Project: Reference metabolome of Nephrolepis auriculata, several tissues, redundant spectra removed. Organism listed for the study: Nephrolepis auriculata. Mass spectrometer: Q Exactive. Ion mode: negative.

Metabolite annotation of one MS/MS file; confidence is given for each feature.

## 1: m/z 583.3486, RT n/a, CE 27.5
59.014,"100" [C2H3O2-]  71.014,"23" [C3H3O2-]  73.029,"4"  78.959,"10"  83.014,"4"  85.030,"6" [C4H5O2-]  87.009,"4"  89.025,"17" [C3H5O3-]  96.960,"15"  96.970,"15"  101.025,"21" [C4H5O3-]  113.024,"12" [C5H5O3-]  116.928,"6"  143.035,"3"  161.046,"9" [C6H9O5-]  235.082,"6" [C9H15O7-]  253.093,"44" [C9H17O8-]  541.338,"38"
Annotation: Likely formula C31H52O10 ([M-H]-, ion C31H51O10-). (p = 0.95)

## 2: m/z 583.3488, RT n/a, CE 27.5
59.014,"100" [C2H3O2-]  71.014,"19" [C3H3O2-]  73.030,"3"  83.014,"4" [C4H3O2-]  85.030,"5" [C4H5O2-]  87.009,"4"  89.025,"14" [C3H5O3-]  91.040,"3"  95.014,"3"  101.024,"21" [C4H5O3-]  113.025,"11" [C5H5O3-]  119.035,"3"  143.035,"3"  161.046,"9" [C6H9O5-]  235.082,"5" [C9H15O7-]  253.093,"31" [C9H17O8-]  541.338,"33" [C29H49O9- loss of C2H2O]  542.343,"4"
Annotation: Likely formula C31H52O10 ([M-H]-, ion C31H51O10-). (p = 0.96)

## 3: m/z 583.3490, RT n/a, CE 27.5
59.014,"100" [C2H3O2-]  71.014,"21" [C3H3O2-]  73.030,"4"  83.014,"5" [C4H3O2-]  85.030,"6" [C4H5O2-]  87.009,"3"  89.025,"17" [C3H5O3-]  91.040,"3"  101.025,"20" [C4H5O3-]  113.025,"12" [C5H5O3-]  119.035,"6" [C4H7O4-]  143.035,"3"  161.046,"8" [C6H9O5-]  235.082,"14" [C9H15O7-]  253.093,"75" [C9H17O8-]  254.096,"3"  295.103,"5" [C11H19O9-]  541.338,"14"
Annotation: Likely formula C31H52O10 ([M-H]-, ion C31H51O10-). (p = 0.96)

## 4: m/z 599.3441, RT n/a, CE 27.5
59.014,"100" [C2H3O2-]  61.988,"5"  71.014,"30" [C3H3O2-]  73.030,"6" [C3H5O2-]  83.014,"7" [C4H3O2-]  85.030,"9" [C4H5O2-]  87.009,"5" [C3H3O3-]  89.024,"20" [C3H5O3-]  91.040,"5" [C3H7O3-]  101.024,"30" [C4H5O3-]  113.025,"17" [C5H5O3-]  119.035,"6" [C4H7O4-]  161.046,"13" [C6H9O5-]  235.082,"9" [C9H15O7-]  253.093,"45" [C9H17O8-]  539.324,"8" [C29H47O9- loss of C2H4O2]  557.333,"47"  558.337,"5"
Annotation: Likely formula C31H52O11 ([M-H]-, ion C31H51O11-). (p = 0.95)

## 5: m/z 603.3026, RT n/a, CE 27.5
59.014,"52" [C2H3O2-]  71.014,"12" [C3H3O2-]  89.024,"9" [C3H5O3-]  97.066,"6" [C6H9O-]  101.024,"10" [C4H5O3-]  113.025,"7" [C5H5O3-]  163.113,"7" [C11H15O-]  185.118,"8" [C10H17O3-]  191.144,"7" [C13H19O-]  207.103,"5" [C12H15O3-]  209.118,"20" [C12H17O3-]  225.112,"5"  245.191,"18"  253.093,"38" [C9H17O8-]  289.181,"100" [C18H25O3-]  290.185,"8"  307.192,"87" [C18H27O4-]  308.195,"6"
Annotation: The ion is C29H47O13-. (p = 0.95)

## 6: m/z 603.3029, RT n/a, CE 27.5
59.014,"69" [C2H3O2-]  61.988,"18"  71.014,"16" [C3H3O2-]  80.965,"13"  97.066,"14" [C6H9O-]  135.045,"40" [C8H7O2-]  165.129,"20" [C11H17O-]  181.123,"18" [C11H17O2-]  209.119,"47" [C12H17O3-]  227.129,"14"  245.191,"13" [C17H25O-]  253.093,"35" [C9H17O8-]  263.201,"21"  289.180,"27"  307.192,"100" [C18H27O4-]  397.260,"15" [C22H37O6-]  543.281,"12"  559.289,"25"
Annotation: The ion is C29H47O13-. (p = 0.96)

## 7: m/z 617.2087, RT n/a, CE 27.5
59.014,"100" [C2H3O2-]  71.014,"37" [C3H3O2-]  73.030,"48" [C3H5O2-]  85.030,"21" [C4H5O2-]  87.009,"20" [C3H3O3-]  87.045,"33" [C4H7O2-]  89.024,"23" [C3H5O3-]  101.024,"49" [C4H5O3-]  103.040,"21" [C4H7O3-]  131.035,"24" [C5H7O4-]  143.035,"26" [C6H7O4-]  163.061,"69" [C6H11O5-]  179.108,"47" [C11H15O2-]  205.072,"36" [C8H13O6-]  247.082,"29"  267.160,"70" [C15H23O4-]  309.171,"16"  573.219,"84" [C26H37O14- loss of CO2]
Annotation: Likely formula C27H38O16 ([M-H]-, ion C27H37O16-). (p = 0.97)

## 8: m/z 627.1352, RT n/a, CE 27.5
109.030,"40" [C6H5O2-]  135.045,"22" [C8H7O2-]  151.004,"29"  178.999,"19"  269.046,"13" [C15H9O5-]  271.025,"25"  285.041,"16" [C15H9O6-]  297.041,"28" [C16H9O6-]  300.028,"36" [C15H8O7-•]  301.035,"27" [C15H9O7-]  314.043,"15" [C16H10O7-•]  326.043,"43"  327.051,"59"  437.088,"35" [C23H17O9-]  447.094,"35" [C21H19O11-]  473.109,"100" [C23H21O11-]  583.147,"20" [C29H27O13- loss of CO2]  627.136,"92" [precursor]
Annotation: Likely formula C30H28O15 ([M-H]-, ion C30H27O15-). (p = 0.98).
Ranked candidates for C30H28O15 [M-H]-: CC1OC(Oc2c(-c3ccc(O)c(O)c3)oc3c(C(CC(=O)O)c4ccc(O)c(O)c4)c(O)cc(O)c3c2=O)C(O)C(O)C1O (in silico) 0.16 | other 0.84

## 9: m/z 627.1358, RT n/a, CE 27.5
59.014,"8" [C2H3O2-]  121.030,"7" [C7H5O2-]  151.004,"16"  178.999,"8"  220.061,"6"  227.035,"5" [C13H7O4-]  243.030,"10" [C13H7O5-]  255.030,"28"  271.025,"59"  277.108,"17"  285.040,"8"  300.028,"100" [C15H8O7-•]  301.035,"51"  382.114,"5"  463.089,"39" [C21H19O12-]  505.099,"20"  609.125,"34"  627.135,"20" [precursor]
Annotation: Likely formula C30H28O15 ([M-H]-, ion C30H27O15-). Likely class: Flavonoids. (p = 0.99)

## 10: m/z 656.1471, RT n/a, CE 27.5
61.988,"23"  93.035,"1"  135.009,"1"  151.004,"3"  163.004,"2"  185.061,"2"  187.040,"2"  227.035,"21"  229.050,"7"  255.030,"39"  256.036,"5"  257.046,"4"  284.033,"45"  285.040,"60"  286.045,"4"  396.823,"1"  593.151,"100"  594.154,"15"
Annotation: Not annotated.

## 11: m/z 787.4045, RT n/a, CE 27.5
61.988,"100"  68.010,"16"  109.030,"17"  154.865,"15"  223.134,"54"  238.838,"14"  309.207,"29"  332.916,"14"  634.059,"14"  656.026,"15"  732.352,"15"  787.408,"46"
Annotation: No confident match or formula.

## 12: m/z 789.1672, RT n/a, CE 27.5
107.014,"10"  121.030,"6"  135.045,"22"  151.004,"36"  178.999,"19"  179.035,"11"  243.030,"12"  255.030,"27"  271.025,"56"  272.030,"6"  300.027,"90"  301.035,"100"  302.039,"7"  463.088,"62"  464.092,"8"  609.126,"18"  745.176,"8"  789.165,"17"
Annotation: Not annotated.

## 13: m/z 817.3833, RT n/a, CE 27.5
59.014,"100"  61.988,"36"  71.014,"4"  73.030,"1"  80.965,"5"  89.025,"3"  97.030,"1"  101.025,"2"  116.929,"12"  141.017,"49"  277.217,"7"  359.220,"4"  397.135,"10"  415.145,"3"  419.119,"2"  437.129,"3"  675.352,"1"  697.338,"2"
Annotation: No confident match or formula.

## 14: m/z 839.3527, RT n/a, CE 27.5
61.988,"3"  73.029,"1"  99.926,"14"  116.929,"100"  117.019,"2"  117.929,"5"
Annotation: Not annotated.

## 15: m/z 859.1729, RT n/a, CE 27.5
75.009,"4"  93.035,"4"  151.004,"3"  187.040,"4"  211.077,"24" [C14H11O2-]  227.035,"10" [C13H7O4-]  229.051,"12" [C13H9O4-]  255.030,"18"  256.035,"3"  257.045,"7" [C14H9O5-]  284.033,"25" [C15H8O6-•]  285.041,"100" [C15H9O6-]  286.044,"9"  447.093,"18" [C21H19O11-]  448.097,"3"  713.187,"3"  757.178,"9" [C39H33O16-]  815.186,"5" [C41H35O18- loss of CO2]
Annotation: Likely formula C42H36O20 ([M-H]-, ion C42H35O20-). Likely class: Flavonoids. (p = 0.96)

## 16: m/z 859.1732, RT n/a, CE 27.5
75.009,"4" [C2H3O3-]  117.035,"10" [C8H5O-]  119.050,"9" [C8H7O-]  145.030,"40" [C9H5O2-]  151.004,"6"  221.046,"5" [C11H9O5-]  227.035,"23" [C13H7O4-]  229.050,"11" [C13H9O4-]  255.030,"38"  256.037,"6"  257.045,"7" [C14H9O5-]  284.033,"49" [C15H8O6-•]  285.040,"100" [C15H9O6-]  286.044,"8"  593.131,"63" [C30H25O13-]  594.134,"9"  757.177,"8"  815.184,"8" [C41H35O18- loss of CO2]
Annotation: Likely formula C42H36O20 ([M-H]-, ion C42H35O20-). Likely class: Flavonoids. (p = 0.97)

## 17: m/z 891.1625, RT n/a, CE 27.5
75.009,"13" [C2H3O3-]  133.030,"24" [C8H5O2-]  135.045,"9" [C8H7O2-]  151.004,"27"  161.024,"100" [C9H5O3-]  178.999,"13"  237.040,"15"  243.029,"9"  255.030,"24"  271.025,"44"  300.028,"93" [C15H8O7-•]  301.035,"83"  463.089,"29" [C21H19O12-]  609.124,"56"  610.127,"9"  625.121,"17" [C30H25O15-]  789.165,"9"  847.174,"13" [C41H35O20- loss of CO2]
Annotation: Likely formula C42H36O22 ([M-H]-, ion C42H35O22-). Likely class: Flavonoids. (p = 0.96)
